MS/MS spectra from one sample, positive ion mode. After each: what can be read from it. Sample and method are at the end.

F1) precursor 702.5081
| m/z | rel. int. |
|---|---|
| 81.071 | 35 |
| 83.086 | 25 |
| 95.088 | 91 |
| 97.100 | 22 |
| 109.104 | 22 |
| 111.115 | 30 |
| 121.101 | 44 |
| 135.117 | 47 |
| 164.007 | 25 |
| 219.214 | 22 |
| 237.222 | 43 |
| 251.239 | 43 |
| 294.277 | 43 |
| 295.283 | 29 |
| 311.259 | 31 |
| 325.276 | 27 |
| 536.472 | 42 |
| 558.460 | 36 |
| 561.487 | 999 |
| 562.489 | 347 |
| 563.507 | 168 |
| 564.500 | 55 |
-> phosphatidylethanolamine; PE 33:2; C38H72NO8P; [M+H]+. Only the total of carbons and double bonds is known. Eluted at 6.5 min.
Peaks:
121.101 = C9H13+
135.117 = C10H15+
237.222 = C16H29O+
563.507 = C36H67O4+ loss of C2H6NO4P
564.500 = C35H66NO4+ loss of C3H7O4P

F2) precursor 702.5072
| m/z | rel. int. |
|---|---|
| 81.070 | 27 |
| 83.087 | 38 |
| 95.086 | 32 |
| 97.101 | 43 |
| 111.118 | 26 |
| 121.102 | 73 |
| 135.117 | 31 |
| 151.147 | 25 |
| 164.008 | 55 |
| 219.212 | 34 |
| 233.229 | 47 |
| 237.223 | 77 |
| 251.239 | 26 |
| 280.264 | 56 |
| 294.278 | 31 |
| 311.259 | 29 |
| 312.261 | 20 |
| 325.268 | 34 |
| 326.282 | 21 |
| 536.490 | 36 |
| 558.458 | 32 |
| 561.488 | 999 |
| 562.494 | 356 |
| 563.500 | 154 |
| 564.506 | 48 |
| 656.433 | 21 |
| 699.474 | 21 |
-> Fragments are those of a phosphatidylethanolamine. Mass fits PE 33:2, C38H72NO8P, as [M+H]+. Eluted at 6.5 min.
Peaks:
97.101 = C7H13+
121.102 = C9H13+
237.223 = C16H29O+
280.264 = C18H34NO+
561.488 = C36H65O4+ loss of C2H8NO4P

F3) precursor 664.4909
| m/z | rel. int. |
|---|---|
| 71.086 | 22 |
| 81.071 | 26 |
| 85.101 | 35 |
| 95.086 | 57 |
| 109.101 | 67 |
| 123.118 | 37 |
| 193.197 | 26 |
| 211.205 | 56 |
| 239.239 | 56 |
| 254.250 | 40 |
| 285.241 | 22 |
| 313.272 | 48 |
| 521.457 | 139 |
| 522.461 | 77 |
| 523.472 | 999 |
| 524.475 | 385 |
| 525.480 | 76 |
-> Fragments are those of a phosphatidylethanolamine. Mass fits PE 30:0, C35H70NO8P, as [M+H]+. Eluted at 6.6 min.
Peaks:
95.086 = C7H11+
109.101 = C8H13+
521.457 = C33H61O4+ loss of C2H10NO4P
523.472 = C33H63O4+ loss of C2H8NO4P

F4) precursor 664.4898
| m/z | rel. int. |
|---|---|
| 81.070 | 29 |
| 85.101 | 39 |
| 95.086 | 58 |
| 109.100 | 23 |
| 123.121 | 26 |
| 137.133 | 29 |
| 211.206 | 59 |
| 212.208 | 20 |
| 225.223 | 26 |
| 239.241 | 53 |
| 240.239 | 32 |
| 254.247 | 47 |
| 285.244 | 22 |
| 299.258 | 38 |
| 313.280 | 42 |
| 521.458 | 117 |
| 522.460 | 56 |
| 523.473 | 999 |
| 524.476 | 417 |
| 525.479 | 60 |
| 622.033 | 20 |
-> Lipid: PE 30:0 (C35H70NO8P, [M+H]+). Eluted at 6.7 min.
Peaks:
95.086 = C7H11+
211.206 = C14H27O+
521.458 = C33H61O4+ loss of C2H10NO4P
523.473 = C33H63O4+ loss of C2H8NO4P

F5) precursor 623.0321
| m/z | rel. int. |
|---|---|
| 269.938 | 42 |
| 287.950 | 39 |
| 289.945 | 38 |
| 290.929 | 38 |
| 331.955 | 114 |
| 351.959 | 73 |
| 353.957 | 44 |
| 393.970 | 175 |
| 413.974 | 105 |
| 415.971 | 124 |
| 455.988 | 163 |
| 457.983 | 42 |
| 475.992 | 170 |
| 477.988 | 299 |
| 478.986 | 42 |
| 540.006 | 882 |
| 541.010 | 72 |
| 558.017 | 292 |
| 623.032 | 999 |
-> Unassigned. Eluted at 6.7 min.

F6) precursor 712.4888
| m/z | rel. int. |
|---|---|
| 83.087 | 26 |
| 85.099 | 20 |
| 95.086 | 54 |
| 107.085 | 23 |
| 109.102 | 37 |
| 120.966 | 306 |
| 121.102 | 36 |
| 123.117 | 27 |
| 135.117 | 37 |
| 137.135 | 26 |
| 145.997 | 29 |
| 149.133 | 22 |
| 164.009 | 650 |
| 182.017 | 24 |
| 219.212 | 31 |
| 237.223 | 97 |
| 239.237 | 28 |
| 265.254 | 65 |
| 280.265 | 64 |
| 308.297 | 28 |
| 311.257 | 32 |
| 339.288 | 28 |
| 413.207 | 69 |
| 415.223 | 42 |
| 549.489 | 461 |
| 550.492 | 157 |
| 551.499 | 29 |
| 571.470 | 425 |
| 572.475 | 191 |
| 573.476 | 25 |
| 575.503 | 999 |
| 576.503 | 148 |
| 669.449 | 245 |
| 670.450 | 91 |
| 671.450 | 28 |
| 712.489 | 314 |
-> C37H72NNaO8P+; most likely C37H72NO8P as [M+Na]+. No structure assigned. (p = 0.93). Eluted at 6.8 min.
Peaks:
95.086 = C7H11+
164.009 = C2H8NNaO4P+
237.223 = C16H29O+
265.254 = C18H33O+
280.265 = C18H34NO+
413.207 = C19H35NaO6P+
415.223 = C19H37NaO6P+
571.470 = C35H64NaO4+ loss of C2H8NO4P
575.503 = C35H68NaO4+ loss of C2H4NO4P
669.449 = C35H67NaO8P+ loss of C2H5N
712.489 = C37H72NNaO8P+ (precursor)

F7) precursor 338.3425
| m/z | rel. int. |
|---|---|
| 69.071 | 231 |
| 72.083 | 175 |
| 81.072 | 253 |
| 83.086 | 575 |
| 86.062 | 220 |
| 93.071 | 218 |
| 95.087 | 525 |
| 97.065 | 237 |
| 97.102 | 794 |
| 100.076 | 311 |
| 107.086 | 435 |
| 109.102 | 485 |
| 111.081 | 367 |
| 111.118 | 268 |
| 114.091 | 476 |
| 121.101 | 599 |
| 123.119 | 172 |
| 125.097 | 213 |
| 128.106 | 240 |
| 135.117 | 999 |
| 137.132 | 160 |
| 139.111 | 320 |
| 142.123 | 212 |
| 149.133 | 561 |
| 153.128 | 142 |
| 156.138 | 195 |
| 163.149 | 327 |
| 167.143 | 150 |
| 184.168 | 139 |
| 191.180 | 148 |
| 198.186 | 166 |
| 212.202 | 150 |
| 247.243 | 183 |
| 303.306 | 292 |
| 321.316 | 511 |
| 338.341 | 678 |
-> Ion formula C22H44NO+; adduct and structure open. Possibly formed in the source. (p = 1.00). Eluted at 6.8 min.
Peaks:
69.071 = C5H9+
83.086 = C6H11+
95.087 = C7H11+
97.065 = C6H9O+
97.102 = C7H13+
100.076 = C5H10NO+
107.086 = C8H11+
109.102 = C8H13+
111.081 = C7H11O+
111.118 = C8H15+
114.091 = C6H12NO+
121.101 = C9H13+
125.097 = C8H13O+
135.117 = C10H15+
137.132 = C10H17+
142.123 = C8H16NO+ loss of C14H28
149.133 = C11H17+ loss of C11H27NO
153.128 = C10H17O+ loss of C12H27N
156.138 = C9H18NO+ loss of C13H26
163.149 = C12H19+ loss of C10H25NO
167.143 = C11H19O+ loss of C11H25N
198.186 = C12H24NO+ loss of C10H20
212.202 = C13H26NO+ loss of C9H18
303.306 = C22H39+ loss of H2O + NH3
321.316 = C22H41O+ loss of NH3
338.341 = C22H44NO+ (precursor)

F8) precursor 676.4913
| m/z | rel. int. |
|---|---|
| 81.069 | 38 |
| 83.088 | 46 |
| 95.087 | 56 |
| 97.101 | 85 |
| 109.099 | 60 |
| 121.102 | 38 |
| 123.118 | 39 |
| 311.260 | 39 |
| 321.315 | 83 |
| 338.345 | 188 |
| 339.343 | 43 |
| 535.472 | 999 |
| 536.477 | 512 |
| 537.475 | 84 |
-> [M+H]+ of PE 31:1, C36H70NO8P (rule-based lipid annotation). Only the total of carbons and double bonds is known. Eluted at 6.9 min.
Peaks:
97.101 = C7H13+
321.315 = C22H41O+
535.472 = C34H63O4+ loss of C2H8NO4P

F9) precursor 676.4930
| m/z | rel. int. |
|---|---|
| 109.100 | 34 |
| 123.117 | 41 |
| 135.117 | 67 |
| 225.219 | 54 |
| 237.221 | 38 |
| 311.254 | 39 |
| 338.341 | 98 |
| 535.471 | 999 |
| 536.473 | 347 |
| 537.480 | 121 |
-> Level 3: PE 31:1 | C36H70NO8P | [M+H]+. Only the total of carbons and double bonds is known. Eluted at 7.0 min.
Peaks:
123.117 = C9H15+
135.117 = C10H15+

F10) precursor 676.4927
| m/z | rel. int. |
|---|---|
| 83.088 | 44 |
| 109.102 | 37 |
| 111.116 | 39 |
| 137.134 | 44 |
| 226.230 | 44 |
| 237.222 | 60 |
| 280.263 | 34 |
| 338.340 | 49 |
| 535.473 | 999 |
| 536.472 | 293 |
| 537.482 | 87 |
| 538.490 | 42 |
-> phosphatidylethanolamine; PE 31:1; C36H70NO8P; [M+H]+. Sum composition; the individual chains are not resolved. Eluted at 7.0 min.
Peaks:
237.222 = C16H29O+
535.473 = C34H63O4+ loss of C2H8NO4P

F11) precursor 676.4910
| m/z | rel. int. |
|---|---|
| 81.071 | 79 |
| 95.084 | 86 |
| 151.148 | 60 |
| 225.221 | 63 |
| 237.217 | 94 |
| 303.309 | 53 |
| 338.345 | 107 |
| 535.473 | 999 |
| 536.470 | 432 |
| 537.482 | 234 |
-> [M+H]+ of PE 31:1, C36H70NO8P (rule-based lipid annotation). Eluted at 7.0 min.
Peaks:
81.071 = C6H9+
535.473 = C34H63O4+ loss of C2H8NO4P
536.470 = C33H62NO4+ loss of C3H9O4P

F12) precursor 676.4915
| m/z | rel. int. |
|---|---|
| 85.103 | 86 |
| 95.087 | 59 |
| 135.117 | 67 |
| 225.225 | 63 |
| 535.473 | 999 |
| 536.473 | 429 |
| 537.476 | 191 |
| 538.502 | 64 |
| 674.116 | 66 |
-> phosphatidylethanolamine; PE 31:1; C36H70NO8P; [M+H]+. Eluted at 7.0 min.
Peaks:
95.087 = C7H11+
135.117 = C10H15+
535.473 = C34H63O4+ loss of C2H8NO4P

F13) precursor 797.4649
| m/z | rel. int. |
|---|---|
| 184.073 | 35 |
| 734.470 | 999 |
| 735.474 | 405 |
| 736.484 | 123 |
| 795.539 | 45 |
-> Unknown. Eluted at 7.2 min.

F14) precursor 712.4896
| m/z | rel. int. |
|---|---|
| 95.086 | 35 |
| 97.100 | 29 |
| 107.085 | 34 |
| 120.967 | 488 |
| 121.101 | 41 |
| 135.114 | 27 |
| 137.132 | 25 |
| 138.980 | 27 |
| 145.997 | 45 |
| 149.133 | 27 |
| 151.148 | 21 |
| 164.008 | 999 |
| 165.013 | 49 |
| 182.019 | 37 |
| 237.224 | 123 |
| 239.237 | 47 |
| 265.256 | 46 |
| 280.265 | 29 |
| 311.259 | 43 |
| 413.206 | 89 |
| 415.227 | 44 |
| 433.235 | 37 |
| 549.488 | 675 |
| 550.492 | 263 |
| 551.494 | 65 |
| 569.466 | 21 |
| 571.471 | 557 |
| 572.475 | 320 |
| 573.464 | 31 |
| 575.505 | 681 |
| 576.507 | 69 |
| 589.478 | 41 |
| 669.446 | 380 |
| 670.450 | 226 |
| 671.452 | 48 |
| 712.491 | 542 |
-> C37H72NNaO8P+; most likely C37H72NO8P as [M+Na]+. No structure assigned. (p = 0.93). Eluted at 7.3 min.
Peaks:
164.008 = C2H8NNaO4P+
239.237 = C16H31O+
311.259 = C19H35O3+
413.206 = C19H35NaO6P+
415.227 = C21H36O6P+
549.488 = C33H66NaO4+ loss of C4H6NO4P
571.471 = C35H64NaO4+ loss of C2H8NO4P
575.505 = C35H68NaO4+ loss of C2H4NO4P
712.491 = C37H72NNaO8P+ (precursor)

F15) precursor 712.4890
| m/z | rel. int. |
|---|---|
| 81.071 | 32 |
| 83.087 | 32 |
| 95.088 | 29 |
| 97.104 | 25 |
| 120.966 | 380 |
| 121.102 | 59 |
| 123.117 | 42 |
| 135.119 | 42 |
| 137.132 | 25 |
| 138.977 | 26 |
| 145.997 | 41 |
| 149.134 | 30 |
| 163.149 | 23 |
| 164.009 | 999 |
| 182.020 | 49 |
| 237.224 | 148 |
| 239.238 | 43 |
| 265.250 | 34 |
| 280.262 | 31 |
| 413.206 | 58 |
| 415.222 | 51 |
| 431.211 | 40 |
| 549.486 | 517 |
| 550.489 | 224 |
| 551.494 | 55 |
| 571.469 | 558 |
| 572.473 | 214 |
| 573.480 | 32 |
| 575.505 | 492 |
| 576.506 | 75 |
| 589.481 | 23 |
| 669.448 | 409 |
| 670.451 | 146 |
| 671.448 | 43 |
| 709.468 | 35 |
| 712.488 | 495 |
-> C37H72NNaO8P+; most likely C37H72NO8P as [M+Na]+. No structure assigned. (p = 0.93). Eluted at 7.3 min.
Peaks:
121.102 = C9H13+
123.117 = C9H15+
164.009 = C2H8NNaO4P+
182.020 = C2H10NNaO5P+
239.238 = C16H31O+
549.486 = C33H66NaO4+ loss of C4H6NO4P
575.505 = C35H68NaO4+ loss of C2H4NO4P
669.448 = C35H67NaO8P+ loss of C2H5N
712.488 = C37H72NNaO8P+ (precursor)

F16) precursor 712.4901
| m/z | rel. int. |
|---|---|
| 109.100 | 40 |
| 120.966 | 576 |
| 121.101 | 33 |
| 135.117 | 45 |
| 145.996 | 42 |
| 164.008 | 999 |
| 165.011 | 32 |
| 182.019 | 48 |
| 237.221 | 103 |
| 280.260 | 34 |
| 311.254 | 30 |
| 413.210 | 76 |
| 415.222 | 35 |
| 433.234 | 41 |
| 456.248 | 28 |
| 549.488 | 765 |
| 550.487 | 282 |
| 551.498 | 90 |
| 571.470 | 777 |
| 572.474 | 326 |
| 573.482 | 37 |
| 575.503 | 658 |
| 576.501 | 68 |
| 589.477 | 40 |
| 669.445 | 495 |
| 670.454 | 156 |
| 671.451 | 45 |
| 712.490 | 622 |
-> C37H72NNaO8P+; most likely C37H72NO8P as [M+Na]+. No structure assigned. (p = 0.93). Eluted at 7.4 min.
Peaks:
135.117 = C10H15+
164.008 = C2H8NNaO4P+
182.019 = C2H10NNaO5P+
237.221 = C14H30NaO+
433.234 = C19H39NaO7P+
571.470 = C35H64NaO4+ loss of C2H8NO4P
575.503 = C35H68NaO4+ loss of C2H4NO4P
576.501 = C36H66NO4+ loss of CH6NaO4P
712.490 = C37H72NNaO8P+ (precursor)

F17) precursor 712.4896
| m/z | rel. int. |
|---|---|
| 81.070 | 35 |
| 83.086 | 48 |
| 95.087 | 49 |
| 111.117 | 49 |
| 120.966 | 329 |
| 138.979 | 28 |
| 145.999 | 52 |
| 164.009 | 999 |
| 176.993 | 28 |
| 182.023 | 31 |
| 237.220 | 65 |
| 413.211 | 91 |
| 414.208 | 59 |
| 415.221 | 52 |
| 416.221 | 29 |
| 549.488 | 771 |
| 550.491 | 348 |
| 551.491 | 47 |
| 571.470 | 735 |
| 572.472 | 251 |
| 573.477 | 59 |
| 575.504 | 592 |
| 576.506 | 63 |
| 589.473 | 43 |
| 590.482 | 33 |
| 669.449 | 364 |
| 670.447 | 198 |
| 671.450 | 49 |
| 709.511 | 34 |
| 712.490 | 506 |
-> C37H72NNaO8P+; most likely C37H72NO8P as [M+Na]+. No structure assigned. (p = 0.92). Eluted at 7.4 min.
Peaks:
83.086 = C6H11+
95.087 = C7H11+
111.117 = C8H15+
145.999 = C2H6NNaO3P+
164.009 = C2H8NNaO4P+
237.220 = C14H30NaO+
571.470 = C35H64NaO4+ loss of C2H8NO4P
575.504 = C35H68NaO4+ loss of C2H4NO4P
589.473 = C35H67NaO3P+ loss of C2H5NO5
669.449 = C35H67NaO8P+ loss of C2H5N
670.447 = C34H66NNaO8P+ loss of C3H6
712.490 = C37H72NNaO8P+ (precursor)

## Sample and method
Source: Escherichia coli
Instrument: impact HD
Extract: methanol-water (4:1)
Project: Akkermansia muciniphila BGC cloned vector
Keywords: Gut microbiome, Akkermansia muciniphila
MassIVE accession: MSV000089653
